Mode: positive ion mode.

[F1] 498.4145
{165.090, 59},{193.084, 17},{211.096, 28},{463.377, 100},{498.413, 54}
Likely formula C29H52O5 ([M+NH4]+, ion C29H56NO5+). (p = 0.98). Retention 5.5 min.
Annotated peaks: 498.413: C29H56NO5+ (precursor); 463.377: C29H51O4+ (loss of H2O + NH3); 211.096: C11H15O4+; 193.084: C11H13O3+; 165.090: C10H13O2+

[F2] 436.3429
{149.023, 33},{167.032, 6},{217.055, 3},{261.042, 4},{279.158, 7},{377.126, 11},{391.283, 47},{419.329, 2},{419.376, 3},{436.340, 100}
Likely formula C26H42O4 ([M+NH4]+, ion C26H46NO4+). (p = 0.92). Retention 3.6 min.
Annotated peaks: 436.340: C26H46NO4+ (precursor); 391.283: C24H39O4+ (loss of C2H7N); 279.158: C16H23O4+ (loss of C10H23N); 167.032: C8H7O4+; 149.023: C8H5O3+

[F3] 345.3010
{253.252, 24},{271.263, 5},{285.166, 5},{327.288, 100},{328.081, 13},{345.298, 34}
Composition C20H41O4+; not identified further. (p = 1.00). Retention 3.1 min.
Annotated peaks: 345.298: C20H41O4+ (precursor); 327.288: C20H39O3+ (loss of H2O); 271.263: C17H35O2+ (loss of C3H6O2); 253.252: C17H33O+ (loss of C3H8O3)

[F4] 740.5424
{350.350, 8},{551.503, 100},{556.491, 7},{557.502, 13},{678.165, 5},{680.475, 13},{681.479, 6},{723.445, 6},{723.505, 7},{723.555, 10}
Level 3: PG 32:0 | C38H75O10P | [M+NH4]+. Retention 5.8 min.
Annotated peaks: 557.502: C34H70O3P+ (loss of C4H9NO7); 556.491: C33H66NO5+ (loss of C5H13O5P); 551.503: C35H67O4+ (loss of C3H12NO6P)

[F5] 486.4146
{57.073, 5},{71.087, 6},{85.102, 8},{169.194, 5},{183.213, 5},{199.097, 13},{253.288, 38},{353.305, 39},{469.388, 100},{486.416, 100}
Likely formula C28H52O5 ([M+NH4]+, ion C28H56NO5+). (p = 0.97). Retention 5.8 min.
Annotated peaks: 486.416: C28H56NO5+ (precursor); 469.388: C28H53O5+ (loss of NH3); 353.305: C22H41O3+ (loss of C6H15NO2); 253.288: C18H37+; 199.097: C10H15O4+; 169.194: C12H25+; 85.102: C6H13+; 71.087: C5H11+

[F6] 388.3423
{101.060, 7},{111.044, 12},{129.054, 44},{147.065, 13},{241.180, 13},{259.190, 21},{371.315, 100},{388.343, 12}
Composition C22H46NO4+; not identified further. (p = 1.00). Retention 3.4 min.
Annotated peaks: 388.343: C22H46NO4+ (precursor); 371.315: C22H43O4+ (loss of NH3); 259.190: C14H27O4+ (loss of C8H19N); 147.065: C6H11O4+; 129.054: C6H9O3+; 111.044: C6H7O2+; 101.060: C5H9O2+

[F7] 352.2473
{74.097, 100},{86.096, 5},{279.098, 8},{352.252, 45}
Composition C20H34NO4+; not identified further. (p = 0.95). Retention 6.6 min.
Annotated peaks: 352.252: C20H34NO4+ (precursor); 86.096: C5H12N+; 74.097: C4H12N+

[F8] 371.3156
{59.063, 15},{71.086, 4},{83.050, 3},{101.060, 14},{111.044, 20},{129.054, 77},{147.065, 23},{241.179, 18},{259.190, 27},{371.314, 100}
Di(2-ethylhexyl) adipate, C22H42O4, [M+H]+, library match (level 2). SMILES CCCCC(CC)COC(=O)CCCCC(=O)OCC(CC)CCCC Possibly an in-source product of F6. Retention 3.3 min.
Annotated peaks: 371.314: C22H43O4+ (precursor); 259.190: C14H27O4+ from *OC(=O)CCCCC(=O)OCC(CC)CCCC; 241.179: C14H25O3+ from *C(=O)CCCCC(=O)OCC(CC)CCCC; 147.065: C6H11O4+; 129.054: C6H9O3+; 111.044: C6H7O2+; 101.060: C5H9O2+; 83.050: C5H7O+; 71.086: C5H11+

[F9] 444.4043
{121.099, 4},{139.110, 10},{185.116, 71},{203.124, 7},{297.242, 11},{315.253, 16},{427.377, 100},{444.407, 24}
Likely formula C26H50O4 ([M+NH4]+, ion C26H54NO4+). Class: Fatty Acyls. (p = 1.00). Retention 5.5 min.
Structure candidates for C26H50O4 [M+NH4]+, most likely first: Dioctyl sebacate, CCCCCCCCOC(=O)CCCCCCCCC(=O)OCCCCCCCC 30%; bis (2ethylhexyl) sebacate, CCCCC(CC)COC(=O)CCCCCCCCC(=O)OCC(CC)CCCC 9%; bis(6-methylheptyl) decanedioate, CC(C)CCCCCOC(=O)CCCCCCCCC(=O)OCCCCCC(C)C 7%; something else 54%
Annotated peaks: 444.407: C26H54NO4+ (precursor); 427.377: C26H51O4+ (loss of NH3); 315.253: C18H35O4+ (loss of C8H19N); 185.116: C10H17O3+; 121.099: C9H13+

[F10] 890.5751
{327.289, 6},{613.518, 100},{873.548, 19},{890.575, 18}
Likely formula C46H81O13P ([M+NH4]+, ion C46H85NO13P+). (p = 0.99). Retention 5.6 min.
Annotated peaks: 890.575: C46H85NO13P+ (precursor); 873.548: C46H82O13P+ (loss of NH3); 613.518: C40H69O4+; 327.289: C20H39O3+

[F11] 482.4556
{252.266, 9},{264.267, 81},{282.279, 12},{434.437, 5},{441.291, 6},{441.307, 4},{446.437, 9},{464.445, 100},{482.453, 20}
Head-group and chain ions give ceramide: Cer 18:1;O2/12:0, C30H59NO3, [M+H]+. Double-bond positions are not determined. Retention 5.5 min.
Annotated peaks: 482.453: C30H60NO3+ (precursor); 464.445: C30H58NO2+ (loss of H2O); 446.437: C30H56NO+ (loss of 2 H2O); 434.437: C29H56NO+ (loss of CH4O2); 282.279: C18H36NO+; 264.267: C18H34N+; 252.266: C17H34N+

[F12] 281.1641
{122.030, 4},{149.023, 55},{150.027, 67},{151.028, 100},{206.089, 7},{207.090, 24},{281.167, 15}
Not annotated. Retention 6.7 min.

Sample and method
Run type: standard
Material: lipid standards
Method: positive mode QTOF
Title: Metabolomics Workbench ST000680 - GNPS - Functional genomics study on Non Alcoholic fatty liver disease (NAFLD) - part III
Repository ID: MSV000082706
